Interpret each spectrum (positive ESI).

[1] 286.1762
tall [> 30 %]:
155.082 [C7H11N2O2+], 127.087 [C6H11N2O+], 70.065 [C4H8N+]
medium [10–30 %]:
229.155 [C11H21N2O3+ loss of C2H3NO], 173.092 [C7H13N2O3+], 116.070 [C5H10NO2+], 86.097 [C5H12N+], 84.081 [C5H10N+]
short [≤ 10 %]:
286.172, 269.149, 250.108, 227.140 [C11H19N2O3+ loss of C2H5NO], 190.087 [C11H12NO2+ loss of C2H12N2O2], 112.076 [C6H10NO+]
Call: Ion C13H24N3O4+, likely [M+H]+ of C13H23N3O4; structure open. Estimated probability 0.97. Eluted at 0.9 min.
Candidates for C13H23N3O4 [M+H]+, with the chance of each: 0.15 Gly-Pro-Ile, CCC(C)C(NC(=O)C1CCCN1C(=O)CN)C(=O)O; 0.10 Gly-Pro-Leu, CC(C)CC(NC(=O)C1CCCN1C(=O)CN)C(=O)O; 0.75 not listed

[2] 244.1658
tall [> 30 %]:
244.165 [precursor], 84.081 [C5H10N+], 70.065 [C4H8N+]
medium [10–30 %]:
226.155 [C11H20N3O2+ loss of H2O], 200.128, 198.112, 154.086, 147.113 [C6H15N2O2+ loss of C5H7NO], 130.086 [C6H12NO2+], 129.102 [C6H13N2O+], 126.022, 101.107 [C5H13N2+], 91.054
short [≤ 10 %]:
227.139 [C11H19N2O3+ loss of NH3], 216.033, 209.129 [C11H17N2O2+ loss of H2O + NH3], 198.169, 180.102, 142.050, 116.071 [C5H10NO2+], 86.097 [C5H12N+], 84.044 [C4H6NO+]
Call: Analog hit: H-Lys-Leu-OH | CC(C)CC(NC(=O)C(N)CCCCN)C(=O)O | [M+H]+ | delta -16.0313 | -CH4. Ion C11H22N3O3+, neutral C11H21N3O3. The formula is firmer than the structure. Eluted at 1.0 min.

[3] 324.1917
tall [> 30 %]:
324.191 [precursor], 227.139 [C11H19N2O3+ loss of C5H7NO], 130.086 [C6H12NO2+], 126.055 [C6H8NO2+], 98.060 [C5H8NO+], 70.065 [C4H8N+]
medium [10–30 %]:
195.113 [C10H15N2O2+], 120.081 [C8H10N+]
short [≤ 10 %]:
268.192 [C15H26NO3+ loss of CN2O], 222.184 [C14H24NO+], 214.181, 169.040, 167.117 [C9H15N2O+], 72.081 [C4H10N+], 63.978
Call: Ion formula C16H26N3O4+; adduct and structure open. Estimated probability 1.00. Eluted at 1.0 min.

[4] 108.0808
tall [> 30 %]:
108.081 [precursor], 91.054 [C7H7+ loss of NH3]
medium [10–30 %]:
93.057 [C6H7N+•]
short [≤ 10 %]:
81.070 [C6H9+ loss of HCN], 80.050 [C5H6N+ loss of C2H4], 79.054, 67.935
Call: Ion formula C7H10N+; adduct and structure open. Estimated probability 1.00. Eluted at 1.1 min.

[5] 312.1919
tall [> 30 %]:
213.123 [C10H17N2O3+ (piece *N1CCCC1C(=O)N1CCCC1C(=O)O)], 197.128 [C10H17N2O2+ (piece *C(=O)C1CCCN1C(=O)C(N)C(C)C)], 169.134 [C9H17N2O+ (piece *C1CCCN1C(=O)C(N)C(C)C)], 70.065 [C4H8N+ pyrrolinium (proline/pyrrolidine immonium)]
medium [10–30 %]:
312.189 [precursor], 116.071 [C5H10NO2+ (piece *N1CCCC1C(=O)O)], 110.071
short [≤ 10 %]:
295.073, 282.142, 249.936, 207.061, 156.077, 154.998, 154.087, 144.080, 98.097, 72.081 [C4H10N+ valine immonium]
Call: Val-pro-pro, C15H25N3O4, [M+H]+, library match (level 2). SMILES CC(C)C(N)C(=O)N1CCCC1C(=O)N1CCCC1C(=O)O. Eluted at 1.1 min.

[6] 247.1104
tall [> 30 %]:
247.110 [precursor], 201.105 [C9H17N2OS+ loss of CH2O2], 158.063 [C7H12NOS+ loss of C3H7NO2], 120.081 [C8H10N+], 118.086 [C5H12NO2+], 102.037 [C4H8NS+], 85.011 [C4H5S+], 72.081 [C4H10N+]
medium [10–30 %]:
148.097 [C6H14NO3+ loss of C4H5NS], 144.102 [C7H14NO2+], 86.096 [C5H12N+]
short [≤ 10 %]:
219.151, 175.120, 147.113 [C6H15N2O2+ loss of C4H4OS], 134.081 [C5H12NO3+], 130.086 [C6H12NO2+], 129.102 [C6H13N2O+], 124.087, 116.071 [C5H10NO2+], 84.081 [C5H10N+], 74.060 [C3H8NO+], 70.065 [C4H8N+]
Call: Ion C10H19N2O3S+, likely [M+H]+ of C10H18N2O3S; structure open. Likely class: Carboxylic acids and derivatives. Estimated probability 0.92. Eluted at 1.1 min.

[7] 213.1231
tall [> 30 %]:
86.096 [C5H12N+], 72.081 [C4H10N+], 70.065 [C4H8N+]
medium [10–30 %]:
213.124 [precursor], 116.071 [C5H10NO2+ loss of C5H7NO]
short [≤ 10 %]:
185.165, 156.077, 110.071, 88.076
Call: Ion C10H17N2O3+, likely [M+H]+ of C10H16N2O3; structure open. Likely class: Carboxylic acids and derivatives. Estimated probability 0.96. Eluted at 1.1 min.
Candidates for C10H16N2O3 [M+H]+, with the chance of each: 0.49 Pro-Pro, O=C(O)C1CCCN1C(=O)C1CCCN1; 0.51 not listed

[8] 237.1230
tall [> 30 %]:
205.097 [C11H13N2O2+ loss of CH4O], 177.102 [C10H13N2O+ loss of C2H4O2]
medium [10–30 %]:
237.123 [precursor]
short [≤ 10 %]:
166.086 [C9H12NO2+ loss of C3H5NO], 120.081 [C8H10N+]
Call: Ion formula C12H17N2O3+; adduct and structure open. Estimated probability 0.99. Eluted at 1.1 min.

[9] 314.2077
tall [> 30 %]:
215.139 [C10H19N2O3+ loss of C5H9NO], 197.128 [C10H17N2O2+], 169.133 [C9H17N2O+], 70.065 [C4H8N+]
medium [10–30 %]:
314.206 [precursor], 86.096 [C5H12N+], 72.081 [C4H10N+]
short [≤ 10 %]:
312.659, 217.155 [C10H21N2O3+ loss of C5H7NO], 201.123 [C9H17N2O3+], 132.101 [C6H14NO2+], 116.071 [C5H10NO2+], 103.030, 98.084
Call: Ion C15H28N3O4+, likely [M+H]+ of C15H27N3O4; structure open. Estimated probability 0.97. Eluted at 1.1 min.
Candidates for C15H27N3O4 [M+H]+, with the chance of each: 0.22 Val-Pro-Val, CC(C)C(N)C(=O)N1CCCC1C(=O)NC(C(=O)O)C(C)C; 0.08 Pro-Val-Val, CC(C)C(NC(=O)C(NC(=O)C1CCCN1)C(C)C)C(=O)O; 0.06 Val-Val-Pro, CC(C)C(N)C(=O)NC(C(=O)N1CCCC1C(=O)O)C(C)C; 0.64 not listed

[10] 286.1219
tall [> 30 %]:
286.122 [precursor], 155.081 [C7H11N2O2+], 127.087 [C6H11N2O+], 70.065 [C4H8N+]
medium [10–30 %]:
257.095 [C11H17N2O3S+ loss of CH3N], 229.154, 173.092 [C7H13N2O3+], 86.097 [C5H12N+]
short [≤ 10 %]:
130.086 [C6H12NO2+], 116.070 [C5H10NO2+], 112.075, 84.081 [C5H10N+], 72.081 [C4H10N+]
Call: Ion formula C12H20N3O3S+; adduct and structure open. Estimated probability 0.90. Eluted at 1.1 min.
Candidates for C12H21N3O4S [M+H-H2O]+, with the chance of each: 0.25 Gly-Pro-Met, CSCCC(NC(=O)C1CCCN1C(=O)CN)C(=O)O; 0.75 not listed

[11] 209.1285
tall [> 30 %]:
209.128 [precursor]
medium [10–30 %]:
122.096 [C8H12N+ loss of C3H5NO2]
short [≤ 10 %]:
203.939, 192.101 [C11H14NO2+ loss of NH3], 191.118 [C11H15N2O+ loss of H2O], 165.139 [C10H17N2+ loss of CO2], 120.081 [C8H10N+ loss of C3H7NO2], 110.059 [C6H8NO+ loss of C5H9NO], 107.049 [C7H7O+], 105.070 [C8H9+], 100.112 [C6H14N+], 96.081 [C6H10N+], 93.070 [C7H9+], 91.054 [C7H7+], 86.096 [C5H12N+], 84.081 [C5H10N+], 83.086 [C6H11+], 77.107, 70.065 [C4H8N+], 60.045 [C2H6NO+]
Call: Ion formula C11H17N2O2+; adduct and structure open. Estimated probability 0.98. Eluted at 1.2 min.

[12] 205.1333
tall [> 30 %]:
188.071, 146.060 [C9H8NO+ (piece *Cc1c[nH]c2cccc(O)c12)]
medium [10–30 %]:
144.081 [C10H10N+ loss of C2H7NO]
short [≤ 10 %]:
205.133 [precursor], 177.138, 177.102, 170.060, 159.092 [C10H11N2+ loss of C2H6O], 132.081 [C9H10N+ loss of C3H7NO], 118.065 [C8H8N+ loss of C4H9NO]
Call: Psilocin, C12H16N2O, [M+H]+, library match (level 2). SMILES CN(C)CCc1c[nH]c2cccc(O)c12. Eluted at 1.2 min.

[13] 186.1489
tall [> 30 %]:
186.148 [precursor], 168.138 [C10H18NO+ loss of H2O], 151.112 [C10H15O+ loss of H2O + NH3], 109.101 [C8H13+ loss of C2H7NO2], 95.049 [C6H7O+ loss of C4H13NO], 60.045 [C2H6NO+]
medium [10–30 %]:
139.111 [C9H15O+ loss of CH5NO], 129.102, 86.097 [C5H12N+], 84.081 [C5H10N+], 70.065 [C4H8N+]
short [≤ 10 %]:
168.101, 123.116 [C9H15+ loss of CH5NO2], 108.081 [C7H10N+ loss of C3H10O2], 107.085 [C8H11+ loss of C2H9NO2], 95.086 [C7H11+ loss of C3H9NO2], 94.065 [C6H8N+ loss of C4H12O2], 87.100, 84.044 [C4H6NO+], 72.081 [C4H10N+], 69.070 [C5H9+], 67.055 [C5H7+]
Call: Ion formula C10H20NO2+; adduct and structure open. Estimated probability 1.00. Eluted at 1.2 min.

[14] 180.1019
tall [> 30 %]:
180.102 [precursor], 136.112 [C9H14N+ loss of CO2], 134.096 [C9H12N+ loss of CH2O2], 108.081 [C7H10N+ loss of C3H4O2], 107.086 [C8H11+ loss of C2H3NO2]
medium [10–30 %]:
135.104 [C9H13N+•], 92.049 [C6H6N+ loss of C4H8O2]
short [≤ 10 %]:
152.107 [C9H14NO+ loss of CO], 120.081, 119.073, 117.070 [C9H9+ loss of CH5NO2], 106.065 [C7H8N+ loss of C3H6O2], 93.070 [C7H9+ loss of C3H5NO2], 91.054, 79.054 [C6H7+], 56.050 [C3H6N+]
Call: Ion C10H14NO2+, likely [M+H]+ of C10H13NO2; structure open. Estimated probability 0.85. Eluted at 1.2 min.

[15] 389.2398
tall [> 30 %]:
86.096 [C5H12N+]
medium [10–30 %]:
215.139 [C10H19N2O3+], 187.144 [C9H19N2O2+], 161.092 [C6H13N2O3+], 144.065 [C6H10NO3+], 129.102 [C6H13N2O+], 72.081 [C4H10N+], 70.066 [C4H8N+]
short [≤ 10 %]:
355.217, 355.170, 250.951, 233.151, 201.124 [C9H17N2O3+], 185.164 [C10H21N2O+], 175.032, 143.118 [C7H15N2O+], 119.112, 79.034
Call: Ion C17H33N4O6+, likely [M+H]+ of C17H32N4O6; structure open. Likely class: Polypeptides. Estimated probability 0.92. Eluted at 1.3 min.

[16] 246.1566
tall [> 30 %]:
246.155 [precursor], 175.119 [C6H15N4O2+ loss of C3H5NO], 147.113 [C6H15N2O2+ loss of C3H5N3O], 130.086 [C6H12NO2+], 129.102 [C6H13N2O+], 84.081 [C5H10N+], 72.081 [C4H10N+]
medium [10–30 %]:
229.129 [C9H17N4O3+ loss of NH3], 187.108 [C8H15N2O3+ loss of CH5N3], 158.093 [C6H12N3O2+ loss of C3H8N2O], 116.071 [C5H10NO2+], 114.066 [C4H8N3O+], 102.037, 85.028 [C4H5O2+], 70.065 [C4H8N+], 60.056
short [≤ 10 %]:
229.153, 228.171, 186.124 [C8H16N3O2+ loss of CH4N2O], 130.096, 118.087 [C5H12NO2+], 112.087 [C5H10N3+]
Call: Ion C9H20N5O3+, likely [M+H]+ of C9H19N5O3; structure open. Likely class: Carboxylic acids and derivatives. Estimated probability 0.97. Eluted at 1.3 min.
Candidates for C9H19N5O3 [M+H]+, with the chance of each: 0.22 alanylarginine, CC(N)C(=O)NC(CCCN=C(N)N)C(=O)O; 0.13 Arginylalanine, CC(NC(=O)C(N)CCCNC(=N)N)C(=O)O; 0.65 not listed

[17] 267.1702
tall [> 30 %]:
267.170 [precursor], 168.102 [C9H14NO2+ loss of C5H9NO], 136.075 [C8H10NO+]
medium [10–30 %]:
250.144 [C14H20NO3+ loss of NH3], 196.097 [C10H14NO3+ loss of C4H9N], 179.070 [C10H11O3+ loss of C4H12N2], 120.081 [C8H10N+]
short [≤ 10 %]:
249.159, 235.145 [C13H19N2O2+ loss of CH4O], 201.779, 120.066 [C4H10NO3+], 111.857, 108.081 [C7H10N+], 92.090, 74.060 [C3H8NO+], 70.065, 55.055
Call: Ion formula C14H23N2O3+; adduct and structure open. Estimated probability 0.97. Eluted at 1.3 min.

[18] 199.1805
tall [> 30 %]:
199.180 [precursor], 100.112 [C6H14N+ loss of C5H9NO], 100.076 [C5H10NO+ loss of C6H13N], 86.097 [C5H12N+], 84.960, 72.081 [C4H10N+]
medium [10–30 %]:
122.071
short [≤ 10 %]:
188.956, 171.149 [C9H19N2O+ loss of C2H4], 161.030, 115.911, 102.970, 92.872, 84.044 [C4H6NO+], 74.097 [C4H12N+], 70.065 [C4H8N+], 55.055 [C4H7+]
Call: Ion formula C11H23N2O+; adduct and structure open. Estimated probability 0.99. Eluted at 1.3 min.

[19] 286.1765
tall [> 30 %]:
155.081 [C7H11N2O2+], 127.087 [C6H11N2O+], 70.065 [C4H8N+]
medium [10–30 %]:
257.095, 229.155 [C11H21N2O3+ loss of C2H3NO]
short [≤ 10 %]:
86.097 [C5H12N+]
Call: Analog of diprotin A (CCC(C)C(N)C(=O)N1CCCC1C(=O)NC(C(=O)O)C(C)CC); mass difference -56.0626, -C4H8. Ion C13H24N3O4+, neutral C13H23N3O4. Treat the relationship as a lead only. Eluted at 1.3 min.

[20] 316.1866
tall [> 30 %]:
216.123 [C10H18NO4+], 159.065 [C7H11O4+], 86.097 [C5H12N+], 70.065 [C4H8N+]
medium [10–30 %]:
229.155 [C11H21N2O3+ loss of C3H5NO2], 227.175 [C12H23N2O2+ loss of C2H3NO3], 199.180 [C11H23N2O+], 176.091 [C7H14NO4+], 157.097 [C7H13N2O2+], 116.070 [C5H10NO2+], 102.091 [C5H12NO+]
short [≤ 10 %]:
266.868, 219.134 [C9H19N2O4+ loss of C5H7NO], 203.138 [C9H19N2O3+], 185.092 [C8H13N2O3+], 173.128 [C8H17N2O2+], 145.886, 144.066 [C6H10NO3+], 115.039, 99.044 [C5H7O2+], 85.065 [C5H9O+], 84.081 [C5H10N+]
Call: Ion C14H26N3O5+, likely [M+H]+ of C14H25N3O5; structure open. Estimated probability 0.97. Eluted at 1.4 min.
Candidates for C14H25N3O5 [M+H]+, with the chance of each: 0.07 Ser-Pro-Ile, CCC(C)C(NC(=O)C1CCCN1C(=O)C(N)CO)C(=O)O; 0.05 Ser-Pro-Leu, CC(C)CC(NC(=O)C1CCCN1C(=O)C(N)CO)C(=O)O; 0.88 not listed

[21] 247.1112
tall [> 30 %]:
247.111 [precursor], 201.105 [C9H17N2OS+ loss of CH2O2], 132.102 [C6H14NO2+], 118.086 [C5H12NO2+], 102.037 [C4H8NS+], 88.022 [C3H6NS+], 86.096 [C5H12N+], 86.032, 85.028 [C4H5O2+], 85.011 [C4H5S+], 72.081 [C4H10N+]
medium [10–30 %]:
188.100, 158.063 [C7H12NOS+ loss of C3H7NO2], 144.102 [C7H14NO2+], 124.087, 120.081 [C8H10N+], 70.065 [C4H8N+]
short [≤ 10 %]:
229.134, 187.096, 84.081 [C5H10N+], 60.081 [C3H10N+], 57.071 [C4H9+]
Call: Ion C10H19N2O3S+, likely [M+H]+ of C10H18N2O3S; structure open. Estimated probability 0.92. Eluted at 1.5 min.

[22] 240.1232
tall [> 30 %]:
240.123 [precursor], 222.113 [C12H16NO3+ loss of H2O], 194.081 [C10H12NO3+ loss of C2H6O], 166.086 [C9H12NO2+ loss of C3H6O2], 148.076 [C9H10NO+ loss of C3H8O3]
medium [10–30 %]:
122.097 [C8H12N+], 120.081 [C8H10N+]
short [≤ 10 %]:
208.095, 196.133 [C11H18NO2+ loss of CO2], 194.118 [C11H16NO2+ loss of CH2O2], 172.950, 168.102 [C9H14NO2+ loss of C3H4O2], 164.071 [C9H10NO2+ loss of C3H8O2], 162.091, 161.140, 93.070, 84.081, 70.065
Call: Ion C12H18NO4+, likely [M+H]+ of C12H17NO4; structure open. Estimated probability 0.93. Eluted at 1.5 min.

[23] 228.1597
tall [> 30 %]:
228.159 [precursor], 210.149 [C12H20NO2+ loss of H2O], 182.118 [C10H16NO2+ loss of C2H6O], 86.096 [C5H12N+]
medium [10–30 %]:
182.081, 140.071 [C7H10NO2+ loss of C5H12O], 136.112 [C9H14N+ loss of C3H8O3], 129.102, 87.100, 70.065 [C4H8N+]
short [≤ 10 %]:
192.138 [C12H18NO+ loss of 2 H2O], 182.134, 164.107 [C10H14NO+ loss of C2H8O2], 128.843, 128.071 [C6H10NO2+], 123.080 [C8H11O+], 84.081 [C5H10N+], 78.962, 72.081 [C4H10N+], 50.012
Call: Ion formula C12H22NO3+; adduct and structure open. Estimated probability 0.97. Eluted at 1.5 min.

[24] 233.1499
tall [> 30 %]:
173.128 [C8H17N2O2+ loss of C2H4O2], 159.113, 146.118 [C7H16NO2+ loss of C3H5NO2], 86.097 [C5H12N+], 74.060 [C3H8NO+], 72.081 [C4H10N+], 60.045 [C2H6NO+]
short [≤ 10 %]:
233.148 [precursor], 187.144 [C9H19N2O2+ loss of CH2O2], 176.938, 155.118 [C8H15N2O+ loss of C2H6O3], 132.102 [C6H14NO2+], 126.850, 122.096, 120.081, 105.070 [C8H9+], 86.879, 84.081 [C5H10N+], 84.045 [C4H6NO+], 75.041, 70.065 [C4H8N+], 70.029
Call: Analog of Ser-Ile (CCC(C)C(NC(=O)C(N)CO)C(=O)O); mass difference +14.0157, +CH2. So [M+H]+ of C10H20N2O4. The formula is firmer than the structure. Eluted at 1.6 min.

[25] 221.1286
tall [> 30 %]:
221.129 [precursor], 193.133 [C11H17N2O+ loss of CO], 122.060 [C7H8NO+ loss of C5H9NO]
medium [10–30 %]:
82.065 [C5H8N+]
short [≤ 10 %]:
178.123 [C11H16NO+ loss of HNCO], 176.107 [C11H14NO+ loss of CH3NO], 175.086, 158.010, 136.076 [C8H10NO+ loss of C4H7NO], 112.076 [C6H10NO+], 94.066 [C6H8N+], 90.977, 84.081 [C5H10N+], 76.083, 70.066 [C4H8N+]
Call: Ion formula C12H17N2O2+; adduct and structure open. Estimated probability 0.98. Eluted at 1.6 min.

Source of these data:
Source given for the study: environmental samples
MS platform: Q Exactive
Sample: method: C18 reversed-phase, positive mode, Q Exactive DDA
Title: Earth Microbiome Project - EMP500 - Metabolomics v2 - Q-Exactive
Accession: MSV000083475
